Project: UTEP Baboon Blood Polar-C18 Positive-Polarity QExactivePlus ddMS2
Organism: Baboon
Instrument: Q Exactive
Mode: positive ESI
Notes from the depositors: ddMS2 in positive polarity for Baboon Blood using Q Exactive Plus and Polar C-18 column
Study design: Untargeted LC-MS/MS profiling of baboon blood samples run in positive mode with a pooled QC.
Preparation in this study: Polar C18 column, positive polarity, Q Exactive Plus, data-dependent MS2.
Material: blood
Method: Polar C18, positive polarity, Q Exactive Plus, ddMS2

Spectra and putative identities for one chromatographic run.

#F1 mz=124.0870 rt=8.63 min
1) 81.0700=8
2) 83.0604=35 C4H7N2+
3) 84.0445=13
4) 84.0556=10 C3H6N3+
5) 95.0490=5
6) 96.0444=20
7) 97.0762=11 C5H9N2+
8) 107.0604=16 C6H7N2+
9) 124.0870=999 C6H10N3+ (precursor)
-> The ion is C6H10N3+. Likely class: Diazines.

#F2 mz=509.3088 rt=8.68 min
1) 159.0653=34 C7H11O4+
2) 181.0471=30 C7H10NaO4+
3) 351.2507=113 C19H36NaO4+
4) 352.2544=17
5) 367.2843=53 C22H39O4+
6) 389.2662=68 C22H38NaO4+
7) 390.2700=15
8) 449.2872=376 C24H42NaO6+
9) 450.2905=86
10) 509.3084=999 C26H46NaO8+ (precursor)
-> Likely formula C26H46O8 ([M+Na]+, ion C26H46NaO8+).
Ranked candidates for C26H46O8 [M+Na]+: CCCCCCC(CCCCCCCCCC(=O)OCC(COC(C)=O)OC(C)=O)OC(C)=O (in silico) (0.15); CCCCCC(CCCCCCCCCCC(=O)OCC(COC(C)=O)OC(C)=O)OC(C)=O (in silico) (0.05); none of these (0.80)

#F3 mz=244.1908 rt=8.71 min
1) 69.0700=279 C5H9+
2) 81.0699=536 C6H9+
3) 83.0855=729 C6H11+
4) 95.0856=318 C7H11+
5) 97.1013=658 C7H13+
6) 107.0856=275 C8H11+
7) 121.1012=316 C9H13+
8) 163.1482=999 C12H19+
9) 181.1587=907 C12H21O+
10) 244.1909=265 C13H26NO3+ (precursor)
-> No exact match. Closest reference: Brassylic acid, O=C(O)CCCCCCCCCCCC(=O)O ([M+H]+ 245.1747), shifted by -0.9840 (+HN -O). (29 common, 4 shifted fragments) That gives C13H25NO3 ([M+H]+). Reads as O replaced by NH (such as acid to amide). The scaffold is a hypothesis.

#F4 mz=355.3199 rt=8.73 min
1) 57.0702=409 C4H9+
2) 69.0700=438 C5H9+
3) 81.0699=482 C6H9+
4) 83.0855=555 C6H11+
5) 95.0856=566 C7H11+
6) 97.1012=445 C7H13+
7) 121.1012=499 C9H13+
8) 135.1169=559 C10H15+
9) 247.2422=614
10) 265.2528=999 C18H33O+
-> The ion is C22H43O3+. Likely class: Fatty Acyls.

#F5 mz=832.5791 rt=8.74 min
1) 81.0699=84 C6H9+
2) 86.0964=438 C5H12N+
3) 89.0597=130
4) 95.0855=72 C7H11+
5) 146.9818=686 C2H5NaO4P+
6) 184.0734=999
7) 649.5153=247
8) 650.5128=84
9) 773.5073=173 C43H75NaO8P+
10) 832.5825=212 C46H84NNaO8P+ (precursor)
-> The ion is C46H84NNaO8P+. Likely class: Glycerophospholipids.

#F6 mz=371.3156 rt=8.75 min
1) 57.0702=811 C4H9+
2) 69.0700=439 C5H9+
3) 71.0856=799 C5H11+
4) 83.0856=495 C6H11+
5) 85.1012=569 C6H13+
6) 95.0856=450 C7H11+
7) 97.1013=524 C7H13+
8) 135.1170=433 C10H15+
9) 275.2734=575
10) 293.2840=999
-> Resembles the [M+H]+ spectrum of Methyl 12-hydroxyoctadecanoate (CCCCCCC(O)CCCCCCCCCCC(=O)OC, m/z 315.2894); the precursor differs by +C3H4O. (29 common, 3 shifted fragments) That gives C22H42O4 ([M+H]+). The scaffold is a hypothesis.

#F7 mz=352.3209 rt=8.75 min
1) 57.0702=999 C4H9+
2) 69.0700=467 C5H9+
3) 71.0856=919 C5H11+
4) 83.0855=591 C6H11+
5) 85.1012=615 C6H13+
6) 95.0855=421 C7H11+
7) 97.1012=460 C7H13+
8) 135.1169=432 C10H15+
9) 275.2735=647 C20H35+
10) 293.2840=850 C20H37O+
-> Ion C22H42NO2+; neutral C22H41NO2, RDBE 3; structure open.

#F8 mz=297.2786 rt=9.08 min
1) 57.0702=614 C4H9+
2) 69.0700=796 C5H9+
3) 81.0699=640 C6H9+
4) 83.0855=815 C6H11+
5) 95.0855=715 C7H11+
6) 97.1012=737 C7H13+
7) 121.1012=655 C9H13+
8) 135.1168=765 C10H15+
9) 247.2421=999 C18H31+
10) 265.2527=750 C18H33O+
-> The ion is C19H37O2+. Likely class: Fatty Acyls.

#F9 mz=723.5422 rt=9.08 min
1) 59.0494=212 C3H7O+
2) 86.0964=596 C5H12N+
3) 89.0597=384
4) 133.0860=155
5) 146.9818=498 C2H5NaO4P+
6) 540.4753=999 C34H63NNaO2+
7) 541.4788=308
8) 664.4673=796 C36H68NNaO6P+
9) 665.4711=268
10) 723.5410=491 C39H77N2NaO6P+ (precursor)
-> Likely formula C39H77N2O6P ([M+Na]+, ion C39H77N2NaO6P+). Likely class: Sphingolipids.

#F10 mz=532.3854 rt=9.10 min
1) 57.0338=184 C3H5O+
2) 83.0856=51 C6H11+
3) 95.0855=63 C7H11+
4) 159.0652=335 C7H11O4+
5) 173.0809=999 C8H13O4+
6) 174.0841=57
7) 381.2998=290 C23H41O4+
8) 382.3033=57
9) 395.3156=337 C24H43O4+
10) 396.3190=80
-> Likely formula C28H50O8 ([M+NH4]+, ion C28H54NO8+). Another ion of the same compound would help confirm this.

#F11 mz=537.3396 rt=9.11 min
1) 89.0597=25
2) 173.0810=20 C8H13O4+
3) 365.2664=43 C20H38NaO4+
4) 379.2817=51 C21H40NaO4+
5) 395.3152=44 C24H43O4+
6) 417.2976=53 C24H42NaO4+
7) 463.3035=31 C25H44NaO6+
8) 477.3187=309 C26H46NaO6+
9) 478.3220=76
10) 537.3401=999 C28H50NaO8+ (precursor)
-> Likely formula C28H50O8 ([M+Na]+, ion C28H50NaO8+).

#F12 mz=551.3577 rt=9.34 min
1) 95.0854=14
2) 159.0652=32 C7H11O4+
3) 181.0471=24 C7H10NaO4+
4) 393.2975=84 C22H42NaO4+
5) 394.3005=16
6) 409.3317=50 C25H45O4+
7) 431.3134=61 C25H44NaO4+
8) 491.3343=345 C27H48NaO6+
9) 492.3376=84
10) 551.3557=999 C29H52NaO8+ (precursor)
-> Likely formula C29H52O8 ([M+Na]+, ion C29H52NaO8+).

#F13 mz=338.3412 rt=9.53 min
1) 57.0702=253 C4H9+
2) 69.0700=339 C5H9+
3) 81.0699=211 C6H9+
4) 83.0855=390 C6H11+
5) 95.0855=236 C7H11+
6) 97.1012=383 C7H13+
7) 111.1168=193 C8H15+
8) 303.3045=231 C22H39+
9) 321.3149=305 C22H41O+
10) 338.3416=999 C22H44NO+ (precursor)
-> [M+H]+ of FA 22:1 amide, C22H43NO; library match, given at the level the spectrum supports.

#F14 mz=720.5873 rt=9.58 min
1) 59.0494=140 C3H7O+
2) 86.0964=83 C5H12N+
3) 87.0441=40
4) 89.0597=201
5) 103.0754=55 C5H11O2+
6) 124.9998=36
7) 133.0860=83
8) 147.1016=37
9) 184.0734=999 C5H15NO4P+
10) 185.0770=44
-> Lipid: PC O-32:0 (C40H82NO7P, [M+H]+). Sum composition; the individual chains are not resolved.

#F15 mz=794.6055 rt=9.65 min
1) 59.0494=80 C3H7O+
2) 86.0964=115 C5H12N+
3) 89.0597=122
4) 103.0754=34
5) 124.9998=42 C2H6O4P+
6) 133.0859=50
7) 184.0733=999 C5H15NO4P+
8) 185.0769=62
-> Likely formula C46H84NO7P ([M+H]+, ion C46H85NO7P+).

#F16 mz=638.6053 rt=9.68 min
1) 57.0702=58 C4H9+
2) 59.0494=136 C3H7O+
3) 89.0597=155
4) 103.0754=45 C5H11O2+
5) 133.0860=63
6) 283.2633=999 C18H35O2+
7) 284.2665=131
8) 311.2946=934 C20H39O2+
9) 312.2979=143
10) 638.6078=489 C40H80NO4+ (precursor)
-> The ion is C40H80NO4+.

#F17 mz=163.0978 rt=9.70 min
1) 54.0342=368 C3H4N+
2) 81.0448=486 C4H5N2+
3) 82.0526=639
4) 95.0604=59 C5H7N2+
5) 121.0638=195 C6H7N3+•
6) 122.0713=969 C6H8N3+
7) 123.0793=866 C6H9N3+•
8) 136.0869=213 C7H10N3+
9) 140.0819=261
10) 163.0978=999 C8H11N4+ (precursor)
-> The ion is C8H11N4+.

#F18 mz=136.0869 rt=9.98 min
1) 68.0496=63 C4H6N+
2) 91.0543=73
3) 93.0448=82 C5H5N2+
4) 94.0527=75 C5H6N2+•
5) 95.0604=226 C5H7N2+
6) 96.0557=79 C4H6N3+
7) 96.0684=134
8) 109.0761=212 C6H9N2+
9) 134.0714=127
10) 136.0870=999 C7H10N3+ (precursor)
-> The ion is C7H10N3+.

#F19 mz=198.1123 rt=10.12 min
1) 74.0965=252 C4H12N+
2) 86.0964=154 C5H12N+
3) 91.0542=999 C7H7+
4) 115.9641=93
5) 153.0910=193 C9H13O2+
6) 155.0927=181
7) 158.1540=344
8) 179.0928=136
9) 181.1161=209
10) 198.1126=754 C10H16NO3+ (precursor)
-> The ion is C10H16NO3+.

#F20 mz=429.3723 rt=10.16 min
1) 57.0702=109 C4H9+
2) 71.0855=102 C5H11+
3) 149.0961=78 C10H13O+
4) 163.1117=178 C11H15O+
5) 165.0909=999 C10H13O2+
6) 166.0943=98
7) 177.0909=92 C11H13O2+
8) 191.1066=99 C12H15O2+
9) 205.1223=126 C13H17O2+
10) 429.3721=481 C29H49O2+ (precursor)
-> The ion is C29H49O2+.
